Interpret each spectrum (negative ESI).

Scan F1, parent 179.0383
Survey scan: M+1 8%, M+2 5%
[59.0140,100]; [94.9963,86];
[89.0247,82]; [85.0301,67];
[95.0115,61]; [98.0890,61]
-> Ion formula C6H11O4S-; adduct and structure open. It comes off at 10.1 min. Collision energy 77.
Structure candidates for C6H12O4S [M-H]-, most likely first: CC(O)(C=S)C(O)C(O)CO (14%); 5-(2-sulfanylethyl)oxolane-2,3,4-triol, OC1OC(CCS)C(O)C1O (4%); 3,4,5,6-tetrahydroxyhexanethial, OCC(O)C(O)C(O)CC=S (4%); none of these (78%)
Peaks: 94.9963: C5H3S- (loss of CH8O4); 89.0247: C3H5O3- (loss of C3H6OS); 85.0301: C4H5O2- (loss of C2H6O2S); 59.0140: C2H3O2-

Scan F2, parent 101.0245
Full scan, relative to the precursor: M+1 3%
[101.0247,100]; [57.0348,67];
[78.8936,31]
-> Ion C4H5O3-, likely [M-H]- of C4H6O3; structure open. It comes off at 12.1 min. Collision energy 77.
Structure candidates for C4H6O3 [M-H]-, most likely first: Acetoacetic acid, CC(=O)CC(=O)O (15%); Succinic acid semialdehyde, O=CCCC(=O)O (9%); 3-hydroxy-2-methylprop-2-enoic acid, CC(=CO)C(=O)O (7%); 2-hydroxy-2-butenoic acid, CC=C(O)C(=O)O (5%); none of these (64%)
Peaks: 101.0247: C4H5O3- (precursor); 57.0348: C3H5O- (loss of CO2)

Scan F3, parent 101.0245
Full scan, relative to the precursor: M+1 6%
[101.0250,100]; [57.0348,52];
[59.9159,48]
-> Ion C4H5O3-, likely [M-H]- of C4H6O3; structure open. It comes off at 8.4 min. Collision energy 77.
Structure candidates for C4H6O3 [M-H]-, most likely first: Acetoacetic acid, CC(=O)CC(=O)O (16%); Succinic acid semialdehyde, O=CCCC(=O)O (12%); 2-hydroxy-2-butenoic acid, CC=C(O)C(=O)O (9%); 3-hydroxy-2-methylprop-2-enoic acid, CC(=CO)C(=O)O (8%); none of these (55%)
Peaks: 101.0250: C4H5O3- (precursor); 57.0348: C3H5O- (loss of CO2)

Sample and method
Organism or sample type: Escherichia coli
MS platform: Thermo Orbitrap Exploris 240
Run details: material: bacterial cell pellet; strain: clinical isolate; dose: 4x MIC; time: 2 h
Study: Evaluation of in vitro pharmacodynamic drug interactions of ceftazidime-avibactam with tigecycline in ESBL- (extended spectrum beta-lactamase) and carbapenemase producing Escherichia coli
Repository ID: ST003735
